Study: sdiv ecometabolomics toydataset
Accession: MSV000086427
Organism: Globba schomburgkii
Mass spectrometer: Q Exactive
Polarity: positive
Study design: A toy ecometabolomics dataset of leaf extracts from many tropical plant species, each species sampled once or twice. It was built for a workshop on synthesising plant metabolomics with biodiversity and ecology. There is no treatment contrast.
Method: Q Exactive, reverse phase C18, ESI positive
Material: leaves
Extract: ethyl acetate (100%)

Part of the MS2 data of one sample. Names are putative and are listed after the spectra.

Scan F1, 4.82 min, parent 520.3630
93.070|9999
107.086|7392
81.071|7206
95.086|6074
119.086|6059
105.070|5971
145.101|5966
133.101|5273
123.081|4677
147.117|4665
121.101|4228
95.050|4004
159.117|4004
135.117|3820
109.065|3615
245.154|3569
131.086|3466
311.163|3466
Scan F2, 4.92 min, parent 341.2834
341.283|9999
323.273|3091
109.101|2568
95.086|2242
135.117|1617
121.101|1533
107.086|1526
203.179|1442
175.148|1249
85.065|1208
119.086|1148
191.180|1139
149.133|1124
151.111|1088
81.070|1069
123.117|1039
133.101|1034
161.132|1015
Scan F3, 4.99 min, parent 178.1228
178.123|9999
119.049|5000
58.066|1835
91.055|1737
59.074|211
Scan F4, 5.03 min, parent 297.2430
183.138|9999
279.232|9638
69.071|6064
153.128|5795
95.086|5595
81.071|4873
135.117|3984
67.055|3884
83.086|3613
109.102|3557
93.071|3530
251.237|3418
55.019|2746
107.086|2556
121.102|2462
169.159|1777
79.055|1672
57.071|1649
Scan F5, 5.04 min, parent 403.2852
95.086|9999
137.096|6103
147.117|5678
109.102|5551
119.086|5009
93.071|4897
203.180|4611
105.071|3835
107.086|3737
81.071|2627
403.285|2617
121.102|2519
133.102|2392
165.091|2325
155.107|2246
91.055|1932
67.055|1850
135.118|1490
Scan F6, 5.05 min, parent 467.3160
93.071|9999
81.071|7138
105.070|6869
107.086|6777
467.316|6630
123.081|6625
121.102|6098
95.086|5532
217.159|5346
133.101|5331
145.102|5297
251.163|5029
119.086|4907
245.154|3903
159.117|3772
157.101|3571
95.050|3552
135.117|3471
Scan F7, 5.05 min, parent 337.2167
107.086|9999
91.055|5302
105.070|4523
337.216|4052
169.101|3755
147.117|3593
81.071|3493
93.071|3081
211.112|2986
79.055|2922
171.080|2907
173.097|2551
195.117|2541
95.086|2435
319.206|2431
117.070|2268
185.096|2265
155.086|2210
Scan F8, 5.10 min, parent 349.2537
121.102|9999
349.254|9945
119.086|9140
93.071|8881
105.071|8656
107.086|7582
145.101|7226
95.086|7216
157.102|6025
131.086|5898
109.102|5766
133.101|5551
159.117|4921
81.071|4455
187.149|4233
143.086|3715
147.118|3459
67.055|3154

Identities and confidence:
F1 (520.3630): Ion C30H50NO6+, likely [M+NH4]+ of C30H46O6; structure open.
Peak formulas, by exact mass: 81.071 C6H9+; 93.070 C7H9+; 95.050 C6H7O+; 95.086 C7H11+; 105.070 C8H9+; 107.086 C8H11+; 109.065 C7H9O+; 119.086 C9H11+; 121.101 C9H13+; 123.081 C8H11O+; 131.086 C10H11+; 133.101 C10H13+; 135.117 C10H15+; 145.101 C11H13+; 147.117 C11H15+; 159.117 C12H15+; 245.154 C16H21O2+
F2 (341.2834): Ion formula C24H37O+; adduct and structure open. Likely class: Steroids and steroid derivatives.
Peak formulas, by exact mass: 81.070 C6H9+; 85.065 C5H9O+; 95.086 C7H11+; 107.086 C8H11+; 109.101 C8H13+; 119.086 C9H11+; 121.101 C9H13+; 123.117 C9H15+; 133.101 C10H13+; 135.117 C10H15+; 149.133 C11H17+; 151.111 C10H15O+; 161.132 C12H17+; 175.148 C13H19+; 191.180 C14H23+; 203.179 C15H23+; 323.273 C24H35+ (H2O lost); 341.283 C24H37O+ (precursor)
F3 (178.1228): Ion formula C11H16NO+; adduct and structure open. Likely class: Benzene and substituted derivatives.
Peak formulas, by exact mass: 58.066 C3H8N+; 91.055 C7H7+ (C4H9NO lost); 119.049 C8H7O+ (C3H9N lost); 178.123 C11H16NO+ (precursor)
Ranked candidates for C11H16NO [M]+: (3-formylphenyl)methyl-trimethylazanium, C[N+](C)(C)Cc1cccc(C=O)c1 0.34; (2-formylphenyl)methyl-trimethylazanium, C[N+](C)(C)Cc1ccccc1C=O 0.27; trimethyl(phenacyl)azanium, C[N+](C)(C)CC(=O)c1ccccc1 0.16; (4-formylphenyl)methyl-trimethylazanium, C[N+](C)(C)Cc1ccc(C=O)cc1 0.04; other 0.19
F4 (297.2430): Ion formula C18H33O3+; adduct and structure open. Confidence 1.00.
Peak formulas, by exact mass: 55.019 C3H3O+; 57.071 C4H9+; 67.055 C5H7+; 69.071 C5H9+; 79.055 C6H7+; 81.071 C6H9+; 83.086 C6H11+; 93.071 C7H9+; 95.086 C7H11+; 107.086 C8H11+; 109.102 C8H13+; 121.102 C9H13+; 135.117 C10H15+; 153.128 C10H17O+; 169.159 C11H21O+; 183.138 C11H19O2+; 251.237 C17H31O+ (CH2O2 lost); 279.232 C18H31O2+ (H2O lost)
F5 (403.2852): Ion formula C25H39O4+; adduct and structure open. Likely class: Prenol lipids.
Peak formulas, by exact mass: 67.055 C5H7+; 81.071 C6H9+; 91.055 C7H7+; 93.071 C7H9+; 95.086 C7H11+; 105.071 C8H9+; 107.086 C8H11+; 109.102 C8H13+; 119.086 C9H11+; 121.102 C9H13+; 133.102 C10H13+; 135.118 C10H15+; 137.096 C9H13O+; 147.117 C11H15+; 155.107 C9H15O2+; 165.091 C10H13O2+; 203.180 C15H23+; 403.285 C25H39O4+ (precursor)
Ranked candidates for C25H38O4 [M+H]+: terpestacin, CC1=CCC2(C)C(=O)C(O)=C(C(C)CO)C2CC=C(C)C(O)CCC(C)=CCC1 0.18; C=C1CC2CC(=O)OC(C=CC)C(C)C=CC(C)CC3CCCC(CC(C1)O2)O3 0.04; CC1=CCC2C(C)(C)CCCC2(C)C1COC(=O)C12CCC(C)(C(=O)O1)C2(C)C 0.03; other 0.75
F6 (467.3160): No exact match. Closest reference: enoxolone, CC1(C(=O)O)CCC2(C)CCC3(C)C(=CC(=O)C4C5(C)CCC(O)C(C)(C)C5CCC43C)C2C1 ([M+H-H2O]+ 453.3363), shifted by +13.9793 (+O -H2). That gives C30H43O4+. Probably CH2 oxidized to a carbonyl; the site is not known. The formula is firmer than the structure.
Peak formulas, by exact mass: 81.071 C6H9+; 93.071 C7H9+; 95.050 C6H7O+; 95.086 C7H11+; 105.070 C8H9+; 107.086 C8H11+; 119.086 C9H11+; 121.102 C9H13+; 123.081 C8H11O+; 133.101 C10H13+; 135.117 C10H15+; 145.102 C11H13+; 157.101 C12H13+; 159.117 C12H15+; 217.159 C15H21O+; 467.316 C30H43O4+ (precursor)
F7 (337.2167): The ion is best explained as C23H29O2+.
Peak formulas, by exact mass: 79.055 C6H7+; 81.071 C6H9+; 91.055 C7H7+; 93.071 C7H9+; 95.086 C7H11+; 105.070 C8H9+; 107.086 C8H11+; 117.070 C9H9+; 147.117 C11H15+; 155.086 C12H11+; 169.101 C13H13+; 171.080 C12H11O+; 173.097 C12H13O+; 185.096 C13H13O+; 195.117 C15H15+; 211.112 C15H15O+; 319.206 C23H27O+ (H2O lost); 337.216 C23H29O2+ (precursor)
F8 (349.2537): Ion formula C25H33O+; adduct and structure open.
Peak formulas, by exact mass: 67.055 C5H7+; 81.071 C6H9+; 93.071 C7H9+; 95.086 C7H11+; 105.071 C8H9+; 107.086 C8H11+; 109.102 C8H13+; 119.086 C9H11+; 121.102 C9H13+; 131.086 C10H11+; 133.101 C10H13+; 143.086 C11H11+; 145.101 C11H13+; 147.118 C11H15+; 157.102 C12H13+; 159.117 C12H15+; 187.149 C14H19+; 349.254 C25H33O+ (precursor)
